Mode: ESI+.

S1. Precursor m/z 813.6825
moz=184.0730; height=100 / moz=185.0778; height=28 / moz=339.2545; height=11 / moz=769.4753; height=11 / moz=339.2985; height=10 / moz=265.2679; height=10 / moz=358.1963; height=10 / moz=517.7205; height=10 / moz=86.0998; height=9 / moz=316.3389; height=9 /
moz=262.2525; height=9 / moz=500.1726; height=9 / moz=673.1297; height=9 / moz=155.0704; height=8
[M+H]+ of SM 42:2;O2, C47H93N2O6P (rule-based lipid annotation). Only the total of carbons and double bonds is known. Observed at 6.4 min.
Peak assignments: 339.2985 C20H39N2O2+; 262.2525 C18H32N+; 155.0704 C8H11O3+

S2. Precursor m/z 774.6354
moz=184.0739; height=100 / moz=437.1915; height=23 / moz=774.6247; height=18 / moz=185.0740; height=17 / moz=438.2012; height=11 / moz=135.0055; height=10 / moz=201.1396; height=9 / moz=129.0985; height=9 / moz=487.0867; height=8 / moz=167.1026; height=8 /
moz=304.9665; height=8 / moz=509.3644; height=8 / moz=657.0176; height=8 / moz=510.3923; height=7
Level 3: PC O-36:1 | C44H88NO7P | [M+H]+. Observed at 6.7 min.
Peak assignments: 510.3923 C26H57NO6P+

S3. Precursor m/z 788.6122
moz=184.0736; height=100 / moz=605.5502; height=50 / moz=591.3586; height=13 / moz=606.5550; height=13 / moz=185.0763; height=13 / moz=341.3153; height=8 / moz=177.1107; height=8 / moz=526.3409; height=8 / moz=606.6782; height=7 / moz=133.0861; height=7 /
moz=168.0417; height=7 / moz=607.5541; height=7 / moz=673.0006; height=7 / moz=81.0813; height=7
Fragments are those of a phosphatidylcholine. Mass fits PC 36:1, C44H86NO8P, as [M+H]+. Sum composition; the individual chains are not resolved. Observed at 7.6 min.
Peak assignments: 605.5502 C39H73O4+; 168.0417 C4H11NO4P+

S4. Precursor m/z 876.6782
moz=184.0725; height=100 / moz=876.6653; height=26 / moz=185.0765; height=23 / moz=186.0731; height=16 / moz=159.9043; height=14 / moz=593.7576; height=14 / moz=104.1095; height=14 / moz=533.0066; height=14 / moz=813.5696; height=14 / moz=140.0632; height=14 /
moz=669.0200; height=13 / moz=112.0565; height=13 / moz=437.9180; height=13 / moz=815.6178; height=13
Level 3: PC O-44:6 | C52H94NO7P | [M+H]+. Observed at 8.0 min.
Peak assignments: 815.6178 C49H86NO6P+•

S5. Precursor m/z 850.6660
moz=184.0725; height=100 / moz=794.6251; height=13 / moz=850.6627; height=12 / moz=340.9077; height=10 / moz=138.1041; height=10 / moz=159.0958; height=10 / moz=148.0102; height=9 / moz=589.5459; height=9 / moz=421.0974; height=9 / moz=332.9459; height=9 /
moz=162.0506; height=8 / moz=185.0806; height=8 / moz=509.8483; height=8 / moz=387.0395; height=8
ether phosphatidylcholine; PC O-42:5; C50H92NO7P; [M+H]+. Observed at 8.2 min.
Peak assignments: 850.6627 precursor; 185.0806 C9H13O4+

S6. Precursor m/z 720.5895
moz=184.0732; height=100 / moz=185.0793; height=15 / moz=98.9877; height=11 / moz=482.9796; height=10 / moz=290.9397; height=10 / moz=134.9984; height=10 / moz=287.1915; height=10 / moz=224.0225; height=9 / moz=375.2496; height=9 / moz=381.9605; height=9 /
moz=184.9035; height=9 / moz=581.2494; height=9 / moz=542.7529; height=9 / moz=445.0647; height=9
[M+H]+ of PC O-32:0, C40H82NO7P (rule-based lipid annotation). Only the total of carbons and double bonds is known. Observed at 8.7 min.

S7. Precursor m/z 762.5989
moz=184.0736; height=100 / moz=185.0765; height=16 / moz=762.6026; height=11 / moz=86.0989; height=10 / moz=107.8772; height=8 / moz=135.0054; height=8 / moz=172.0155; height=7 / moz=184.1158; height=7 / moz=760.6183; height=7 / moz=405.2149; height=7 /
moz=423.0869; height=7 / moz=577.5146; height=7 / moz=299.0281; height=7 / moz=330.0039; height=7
Level 3: PC 34:0 | C42H84NO8P | [M+H]+. Observed at 9.0 min.
Peak assignments: 762.6026 precursor; 172.0155 C6H7NO3P+

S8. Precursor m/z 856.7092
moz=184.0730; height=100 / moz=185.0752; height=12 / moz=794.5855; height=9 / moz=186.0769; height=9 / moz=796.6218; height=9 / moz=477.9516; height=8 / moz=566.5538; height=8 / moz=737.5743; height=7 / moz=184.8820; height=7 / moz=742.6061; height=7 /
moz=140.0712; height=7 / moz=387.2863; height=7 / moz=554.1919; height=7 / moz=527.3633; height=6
ether phosphatidylcholine; PC O-42:2; C50H98NO7P; [M+H]+. Only the total of carbons and double bonds is known. Observed at 9.2 min.
Peak assignments: 742.6061 C43H85NO6P+; 140.0712 C7H10NO2+

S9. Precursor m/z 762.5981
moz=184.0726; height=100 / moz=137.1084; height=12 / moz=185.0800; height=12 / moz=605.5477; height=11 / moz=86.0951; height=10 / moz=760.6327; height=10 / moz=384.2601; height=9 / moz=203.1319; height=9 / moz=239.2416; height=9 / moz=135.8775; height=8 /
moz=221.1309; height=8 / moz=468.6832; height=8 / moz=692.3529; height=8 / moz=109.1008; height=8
Fragments are those of a phosphatidylcholine. Mass fits PC 34:0, C42H84NO8P, as [M+H]+. Sum composition; the individual chains are not resolved. Observed at 9.6 min.
Peak assignments: 605.5477 C39H73O4+; 185.0800 C9H13O4+; 109.1008 C8H13+

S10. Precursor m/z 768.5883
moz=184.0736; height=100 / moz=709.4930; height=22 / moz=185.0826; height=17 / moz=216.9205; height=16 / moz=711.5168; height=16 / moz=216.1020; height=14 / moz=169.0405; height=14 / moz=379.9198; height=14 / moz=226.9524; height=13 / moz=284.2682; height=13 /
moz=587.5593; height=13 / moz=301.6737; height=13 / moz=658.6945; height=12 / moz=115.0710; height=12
ether phosphatidylcholine; PC O-36:4; C44H82NO7P; [M+H]+. Only the total of carbons and double bonds is known. Observed at 10.2 min.
Peak assignments: 711.5168 C40H74NO7P+•; 216.1020 C13H14NO2+; 185.0826 C12H11NO+•

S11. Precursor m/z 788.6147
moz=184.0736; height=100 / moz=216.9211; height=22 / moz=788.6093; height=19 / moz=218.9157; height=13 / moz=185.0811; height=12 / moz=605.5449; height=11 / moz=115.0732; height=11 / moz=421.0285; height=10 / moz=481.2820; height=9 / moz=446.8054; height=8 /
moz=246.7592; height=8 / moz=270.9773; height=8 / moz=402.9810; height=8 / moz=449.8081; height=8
phosphatidylcholine; PC 36:1; C44H86NO8P; [M+H]+. Only the total of carbons and double bonds is known. Observed at 10.7 min.
Peak assignments: 788.6093 precursor; 185.0811 C9H13O4+

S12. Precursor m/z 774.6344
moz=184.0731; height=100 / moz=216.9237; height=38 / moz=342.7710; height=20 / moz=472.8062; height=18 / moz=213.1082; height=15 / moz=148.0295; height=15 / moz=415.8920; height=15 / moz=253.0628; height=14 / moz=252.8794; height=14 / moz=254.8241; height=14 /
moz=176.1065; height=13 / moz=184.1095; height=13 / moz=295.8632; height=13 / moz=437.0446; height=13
Level 3: PC O-36:1 | C44H88NO7P | [M+H]+. Observed at 10.9 min.
Peak assignments: 253.0628 C12H14O4P+; 184.1095 C6H19NO3P+; 176.1065 C11H14NO+

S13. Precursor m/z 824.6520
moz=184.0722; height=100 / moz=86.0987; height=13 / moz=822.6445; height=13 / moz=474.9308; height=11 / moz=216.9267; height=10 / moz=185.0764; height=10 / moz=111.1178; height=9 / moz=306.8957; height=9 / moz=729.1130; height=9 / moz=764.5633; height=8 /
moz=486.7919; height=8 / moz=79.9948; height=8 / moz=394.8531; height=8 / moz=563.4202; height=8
Lipid: PC O-40:4 (C48H90NO7P, [M+H]+). Only the total of carbons and double bonds is known. Observed at 13.3 min.
Peak assignments: 563.4202 C34H60O4P+; 111.1178 C8H15+

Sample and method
Organism or sample type: Homo sapiens
Instrument: maXis
Study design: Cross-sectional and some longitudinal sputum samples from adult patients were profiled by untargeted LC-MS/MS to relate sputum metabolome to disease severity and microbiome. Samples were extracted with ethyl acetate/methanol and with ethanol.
Material: mouth rinse
Method: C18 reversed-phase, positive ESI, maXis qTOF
Data set: Cross Sectional CF Sputum Samples
